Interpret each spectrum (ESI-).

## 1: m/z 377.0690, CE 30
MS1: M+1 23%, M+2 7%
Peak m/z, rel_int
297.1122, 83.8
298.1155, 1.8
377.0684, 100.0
Likely formula C18H18O7S ([M-H]-, ion C18H17O7S-). Elutes at 4.1 min.
Fragment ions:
- 297.1122 C18H17O4- loss of SO3
- 377.0684 C18H17O7S- precursor

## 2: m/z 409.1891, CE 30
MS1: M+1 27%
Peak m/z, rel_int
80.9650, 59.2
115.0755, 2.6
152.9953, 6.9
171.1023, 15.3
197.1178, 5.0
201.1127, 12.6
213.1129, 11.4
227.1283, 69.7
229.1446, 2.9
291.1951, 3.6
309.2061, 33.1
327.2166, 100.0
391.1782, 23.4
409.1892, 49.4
Likely formula C18H34O8S ([M-H]-, ion C18H33O8S-). Likely class: Fatty Acyls. Elutes at 4.1 min.
Candidates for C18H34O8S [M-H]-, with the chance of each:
- CCCCCC(O)C(CC(=O)C(O)CCCCCCCC(=O)O)S(=O)(=O)O (in silico) (0.13)
- CCCCCC1OC1CC(O)C(CCCCCCCC(=O)OO)S(=O)(=O)O (0.04)
- none of these (0.83)
Fragment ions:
- 80.9650 HO3S-
- 171.1023 C9H15O3-
- 197.1178 C11H17O3-
- 201.1127 C10H17O4-
- 213.1129 C11H17O4-
- 227.1283 C12H19O4-
- 309.2061 C18H29O4- loss of H4O4S
- 327.2166 C18H31O5- loss of H2O3S
- 391.1782 C18H31O7S- loss of H2O
- 409.1892 C18H33O8S- precursor

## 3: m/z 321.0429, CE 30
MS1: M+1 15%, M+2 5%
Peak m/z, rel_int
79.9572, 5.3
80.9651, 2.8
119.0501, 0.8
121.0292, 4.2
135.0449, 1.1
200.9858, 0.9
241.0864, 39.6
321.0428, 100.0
Likely formula C15H14O6S ([M-H]-, ion C15H13O6S-). Elutes at 4.1 min.
Candidates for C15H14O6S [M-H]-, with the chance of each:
- O=S(=O)(O)Oc1ccc(C2COc3cc(O)ccc3C2)cc1 (0.44)
- O=S(=O)(O)Oc1ccc2c(c1)OCC(c1ccc(O)cc1)C2 (in silico) (0.03)
- none of these (0.53)
Fragment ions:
- 80.9651 HO3S-
- 121.0292 C7H5O2-
- 241.0864 C15H13O3- loss of SO3
- 321.0428 C15H13O6S- precursor

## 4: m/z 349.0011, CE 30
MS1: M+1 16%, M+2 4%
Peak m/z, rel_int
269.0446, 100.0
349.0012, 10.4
Likely formula C15H10O8S ([M-H]-, ion C15H9O8S-). Elutes at 4.2 min.
Fragment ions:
- 269.0446 C15H9O5- loss of SO3
- 349.0012 C15H9O8S- precursor

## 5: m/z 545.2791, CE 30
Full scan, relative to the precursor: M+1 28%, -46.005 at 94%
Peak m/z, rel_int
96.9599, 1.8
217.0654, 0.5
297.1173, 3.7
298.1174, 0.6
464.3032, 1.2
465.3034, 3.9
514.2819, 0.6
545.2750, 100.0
No confident match or formula. Elutes at 4.2 min.

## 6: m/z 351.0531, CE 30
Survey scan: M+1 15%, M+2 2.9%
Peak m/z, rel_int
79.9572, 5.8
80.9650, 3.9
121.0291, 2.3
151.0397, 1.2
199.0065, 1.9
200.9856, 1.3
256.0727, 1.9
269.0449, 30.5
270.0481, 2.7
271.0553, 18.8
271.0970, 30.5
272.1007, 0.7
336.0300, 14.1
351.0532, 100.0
Likely formula C16H16O7S ([M-H]-, ion C16H15O7S-). Elutes at 4.2 min.
Fragment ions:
- 80.9650 HO3S-
- 121.0291 C7H5O2-
- 199.0065 C8H7O4S-
- 200.9856 C7H5O5S-
- 269.0449 C15H9O5- loss of CH6O2S
- 271.0970 C16H15O4- loss of SO3
- 336.0300 C15H12O7S-•
- 351.0532 C16H15O7S- precursor

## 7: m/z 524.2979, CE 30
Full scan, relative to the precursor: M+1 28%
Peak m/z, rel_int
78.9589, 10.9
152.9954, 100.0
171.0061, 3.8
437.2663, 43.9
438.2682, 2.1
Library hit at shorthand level: LPS 18:0 | C24H48NO9P | [M-H]-. The spectrum gives chain length, not branching or attachment site. Elutes at 4.2 min.
Fragment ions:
- 78.9589 O3P-
- 152.9954 C3H6O5P-
- 171.0061 C3H8O6P-
- 437.2663 C21H42O7P- loss of C3H5NO2

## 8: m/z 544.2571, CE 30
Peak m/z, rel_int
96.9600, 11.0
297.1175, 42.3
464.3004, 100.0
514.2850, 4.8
Likely formula C26H43NO9S ([M-H]-, ion C26H42NO9S-). Likely class: Steroids and steroid derivatives. Elutes at 4.2 min.
Fragment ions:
- 96.9600 HO4S-
- 297.1175 C11H21O9-
- 464.3004 C26H42NO6- loss of SO3

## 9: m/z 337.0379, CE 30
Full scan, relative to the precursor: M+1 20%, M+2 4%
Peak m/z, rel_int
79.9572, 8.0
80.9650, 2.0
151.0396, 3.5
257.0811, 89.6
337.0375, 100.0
Composition C15H13O7S-; not identified further. Elutes at 4.2 min.
Fragment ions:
- 257.0811 C15H13O4- loss of SO3
- 337.0375 C15H13O7S- precursor

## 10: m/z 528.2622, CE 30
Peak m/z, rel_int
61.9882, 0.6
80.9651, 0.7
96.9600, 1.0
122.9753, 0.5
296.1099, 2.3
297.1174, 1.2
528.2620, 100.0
Not annotated. Elutes at 4.2 min.

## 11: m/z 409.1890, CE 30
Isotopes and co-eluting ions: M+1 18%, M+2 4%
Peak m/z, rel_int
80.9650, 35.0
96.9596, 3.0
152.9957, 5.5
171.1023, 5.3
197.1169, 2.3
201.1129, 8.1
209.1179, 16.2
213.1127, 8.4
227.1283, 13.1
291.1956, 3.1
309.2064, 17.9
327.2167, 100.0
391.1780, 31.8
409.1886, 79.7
Composition C18H33O8S-; not identified further. Likely class: Fatty Acyls. Elutes at 4.2 min.
Fragment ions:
- 80.9650 HO3S-
- 171.1023 C9H15O3-
- 201.1129 C10H17O4-
- 209.1179 C12H17O3-
- 213.1127 C11H17O4-
- 227.1283 C12H19O4-
- 309.2064 C18H29O4- loss of H4O4S
- 327.2167 C18H31O5- loss of H2O3S
- 391.1780 C18H31O7S- loss of H2O
- 409.1886 C18H33O8S- precursor

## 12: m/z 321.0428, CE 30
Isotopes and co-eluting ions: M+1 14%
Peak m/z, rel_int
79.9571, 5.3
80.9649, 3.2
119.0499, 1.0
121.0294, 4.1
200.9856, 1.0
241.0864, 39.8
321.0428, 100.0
Likely formula C15H14O6S ([M-H]-, ion C15H13O6S-). Elutes at 4.2 min.
Candidates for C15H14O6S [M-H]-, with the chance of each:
- O=S(=O)(O)Oc1ccc(C2COc3cc(O)ccc3C2)cc1 (0.44)
- O=S(=O)(O)Oc1ccc2c(c1)OCC(c1ccc(O)cc1)C2 (in silico) (0.03)
- none of these (0.53)
Fragment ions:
- 80.9649 HO3S-
- 121.0294 C7H5O2-
- 241.0864 C15H13O3- loss of SO3
- 321.0428 C15H13O6S- precursor

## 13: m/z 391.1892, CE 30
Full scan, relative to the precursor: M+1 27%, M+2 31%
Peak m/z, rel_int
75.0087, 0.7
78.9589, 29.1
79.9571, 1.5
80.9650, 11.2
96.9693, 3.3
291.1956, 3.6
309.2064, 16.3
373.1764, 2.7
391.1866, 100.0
Unassigned. Elutes at 4.2 min.

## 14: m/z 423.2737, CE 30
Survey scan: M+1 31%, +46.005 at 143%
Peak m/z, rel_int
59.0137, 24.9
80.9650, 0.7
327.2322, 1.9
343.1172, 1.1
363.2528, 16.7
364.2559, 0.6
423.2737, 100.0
Composition C24H39O6-; not identified further. Likely class: Steroids and steroid derivatives. Elutes at 4.2 min.
Fragment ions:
- 59.0137 C2H3O2-
- 327.2322 C22H31O2- loss of C2H8O4
- 363.2528 C22H35O4- loss of C2H4O2
- 423.2737 C24H39O6- precursor

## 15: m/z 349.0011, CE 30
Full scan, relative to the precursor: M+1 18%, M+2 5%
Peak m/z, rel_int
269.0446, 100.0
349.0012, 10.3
Likely formula C15H10O8S ([M-H]-, ion C15H9O8S-). Elutes at 4.2 min.
Fragment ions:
- 269.0446 C15H9O5- loss of SO3
- 349.0012 C15H9O8S- precursor

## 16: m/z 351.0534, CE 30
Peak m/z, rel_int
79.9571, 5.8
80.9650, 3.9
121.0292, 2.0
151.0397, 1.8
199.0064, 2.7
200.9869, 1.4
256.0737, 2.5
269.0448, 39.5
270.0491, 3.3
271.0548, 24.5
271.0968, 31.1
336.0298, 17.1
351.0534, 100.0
Likely formula C16H16O7S ([M-H]-, ion C16H15O7S-). Elutes at 4.3 min.
Fragment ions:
- 80.9650 HO3S-
- 121.0292 C7H5O2-
- 151.0397 C8H7O3-
- 199.0064 C8H7O4S-
- 269.0448 C15H9O5- loss of CH6O2S
- 271.0968 C16H15O4- loss of SO3
- 336.0298 C15H12O7S-•
- 351.0534 C16H15O7S- precursor

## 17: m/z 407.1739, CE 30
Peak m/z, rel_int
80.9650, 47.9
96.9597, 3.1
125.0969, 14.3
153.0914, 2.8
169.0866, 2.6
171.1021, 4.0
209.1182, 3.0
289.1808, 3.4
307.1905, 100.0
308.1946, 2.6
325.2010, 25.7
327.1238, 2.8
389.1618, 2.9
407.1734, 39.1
Composition C18H31O8S-; not identified further. Elutes at 4.3 min.
Fragment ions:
- 80.9650 HO3S-
- 125.0969 C8H13O-
- 307.1905 C18H27O4- loss of H4O4S
- 325.2010 C18H29O5- loss of H2O3S
- 407.1734 C18H31O8S- precursor

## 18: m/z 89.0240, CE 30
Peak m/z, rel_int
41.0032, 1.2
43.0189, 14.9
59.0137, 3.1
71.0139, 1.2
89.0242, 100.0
Composition C3H5O3-; not identified further. Elutes at 4.3 min.
Fragment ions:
- 41.0032 C2HO- loss of CH4O2
- 43.0189 C2H3O- loss of CH2O2
- 59.0137 C2H3O2- loss of CH2O
- 71.0139 C3H3O2- loss of H2O
- 89.0242 C3H5O3- precursor

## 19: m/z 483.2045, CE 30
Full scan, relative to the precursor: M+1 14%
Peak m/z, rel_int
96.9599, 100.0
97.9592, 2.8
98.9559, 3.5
No confident match or formula. Elutes at 4.3 min.

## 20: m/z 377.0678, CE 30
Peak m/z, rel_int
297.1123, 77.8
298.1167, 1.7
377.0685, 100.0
Likely formula C18H18O7S ([M-H]-, ion C18H17O7S-). Elutes at 4.3 min.
Fragment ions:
- 297.1123 C18H17O4- loss of SO3
- 377.0685 C18H17O7S- precursor

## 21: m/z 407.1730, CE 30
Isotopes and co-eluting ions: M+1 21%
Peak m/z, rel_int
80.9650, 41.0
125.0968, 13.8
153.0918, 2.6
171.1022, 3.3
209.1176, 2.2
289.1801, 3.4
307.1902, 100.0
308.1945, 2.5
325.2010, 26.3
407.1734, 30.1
Composition C18H31O8S-; not identified further. Elutes at 4.3 min.
Fragment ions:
- 80.9650 HO3S-
- 125.0968 C8H13O-
- 307.1902 C18H27O4- loss of H4O4S
- 325.2010 C18H29O5- loss of H2O3S
- 407.1734 C18H31O8S- precursor

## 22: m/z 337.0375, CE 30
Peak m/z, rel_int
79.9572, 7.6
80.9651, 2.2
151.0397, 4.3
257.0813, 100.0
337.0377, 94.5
Likely formula C15H14O7S ([M-H]-, ion C15H13O7S-). Elutes at 4.3 min.
Fragment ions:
- 151.0397 C8H7O3-
- 257.0813 C15H13O4- loss of SO3
- 337.0377 C15H13O7S- precursor

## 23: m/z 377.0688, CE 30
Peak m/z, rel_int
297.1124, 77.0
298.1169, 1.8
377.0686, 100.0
Likely formula C18H18O7S ([M-H]-, ion C18H17O7S-). Elutes at 4.3 min.
Fragment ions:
- 297.1124 C18H17O4- loss of SO3
- 377.0686 C18H17O7S- precursor

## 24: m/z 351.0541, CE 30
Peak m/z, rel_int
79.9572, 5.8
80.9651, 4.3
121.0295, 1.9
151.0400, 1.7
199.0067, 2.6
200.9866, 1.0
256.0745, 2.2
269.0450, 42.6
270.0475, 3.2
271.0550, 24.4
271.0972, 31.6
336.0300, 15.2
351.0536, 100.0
Likely formula C16H16O7S ([M-H]-, ion C16H15O7S-). Elutes at 4.3 min.
Fragment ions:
- 80.9651 HO3S-
- 121.0295 C7H5O2-
- 151.0400 C8H7O3-
- 199.0067 C8H7O4S-
- 269.0450 C15H9O5- loss of CH6O2S
- 271.0972 C16H15O4- loss of SO3
- 336.0300 C15H12O7S-•
- 351.0536 C16H15O7S- precursor

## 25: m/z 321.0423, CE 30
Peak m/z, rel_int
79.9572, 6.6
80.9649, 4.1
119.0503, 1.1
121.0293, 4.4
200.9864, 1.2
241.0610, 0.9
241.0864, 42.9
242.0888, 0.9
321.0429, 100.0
Likely formula C15H14O6S ([M-H]-, ion C15H13O6S-). Elutes at 4.3 min.
Candidates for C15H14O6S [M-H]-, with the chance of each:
- O=S(=O)(O)Oc1ccc(C2COc3cc(O)ccc3C2)cc1 (0.44)
- O=S(=O)(O)Oc1ccc2c(c1)OCC(c1ccc(O)cc1)C2 (in silico) (0.03)
- none of these (0.53)
Fragment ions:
- 80.9649 HO3S-
- 121.0293 C7H5O2-
- 241.0864 C15H13O3- loss of SO3
- 321.0429 C15H13O6S- precursor

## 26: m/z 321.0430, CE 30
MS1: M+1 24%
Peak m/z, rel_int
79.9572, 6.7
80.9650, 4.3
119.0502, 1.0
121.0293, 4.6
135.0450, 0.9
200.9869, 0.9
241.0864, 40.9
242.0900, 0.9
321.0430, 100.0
Likely formula C15H14O6S ([M-H]-, ion C15H13O6S-). Elutes at 4.3 min.
Candidates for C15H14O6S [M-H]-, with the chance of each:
- O=S(=O)(O)Oc1ccc(C2COc3cc(O)ccc3C2)cc1 (0.44)
- O=S(=O)(O)Oc1ccc2c(c1)OCC(c1ccc(O)cc1)C2 (in silico) (0.03)
- none of these (0.53)
Fragment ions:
- 80.9650 HO3S-
- 121.0293 C7H5O2-
- 241.0864 C15H13O3- loss of SO3
- 321.0430 C15H13O6S- precursor

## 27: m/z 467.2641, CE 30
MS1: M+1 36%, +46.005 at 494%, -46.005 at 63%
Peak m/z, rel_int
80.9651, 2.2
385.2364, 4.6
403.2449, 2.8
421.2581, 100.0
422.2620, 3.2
Composition C25H39O8-; not identified further. Likely class: Steroids and steroid derivatives. Elutes at 4.3 min.
Fragment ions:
- 385.2364 C24H33O4- loss of CH6O4
- 421.2581 C24H37O6- loss of CH2O2

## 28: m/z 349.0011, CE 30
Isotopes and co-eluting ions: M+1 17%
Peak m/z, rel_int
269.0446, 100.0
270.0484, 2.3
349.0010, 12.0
Likely formula C15H10O8S ([M-H]-, ion C15H9O8S-). Elutes at 4.3 min.
Fragment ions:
- 269.0446 C15H9O5- loss of SO3
- 349.0010 C15H9O8S- precursor

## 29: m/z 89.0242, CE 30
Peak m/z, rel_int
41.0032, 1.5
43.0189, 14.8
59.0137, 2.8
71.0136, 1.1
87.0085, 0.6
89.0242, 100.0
Composition C3H5O3-; not identified further. Possibly formed in the source. Elutes at 4.3 min.
Fragment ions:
- 41.0032 C2HO- loss of CH4O2
- 43.0189 C2H3O- loss of CH2O2
- 59.0137 C2H3O2- loss of CH2O
- 71.0136 C3H3O2- loss of H2O
- 89.0242 C3H5O3- precursor

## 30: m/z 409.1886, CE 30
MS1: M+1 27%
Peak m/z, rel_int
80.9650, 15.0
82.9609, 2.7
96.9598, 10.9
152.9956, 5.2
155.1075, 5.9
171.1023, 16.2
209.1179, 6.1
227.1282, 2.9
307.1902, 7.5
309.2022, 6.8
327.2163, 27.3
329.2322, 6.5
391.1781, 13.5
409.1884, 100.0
Likely formula C18H34O8S ([M-H]-, ion C18H33O8S-). Likely class: Fatty Acyls. Elutes at 4.3 min.
Fragment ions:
- 80.9650 HO3S-
- 96.9598 HO4S-
- 155.1075 C9H15O2-
- 171.1023 C9H15O3-
- 209.1179 C12H17O3-
- 227.1282 C12H19O4-
- 307.1902 C18H27O4-
- 327.2163 C18H31O5- loss of H2O3S
- 329.2322 C18H33O5- loss of SO3
- 391.1781 C18H31O7S- loss of H2O
- 409.1884 C18H33O8S- precursor

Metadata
Organism: Mus musculus
Mass spectrometer: Thermo Orbitrap Exploris 120
Dose: 12 mg/kg
Strain: C57BL/6J
Time: 8 weeks
Treatment: sodium fluoride (gavage)
Extract: 80% methanol-water
Material: ileal contents
Study: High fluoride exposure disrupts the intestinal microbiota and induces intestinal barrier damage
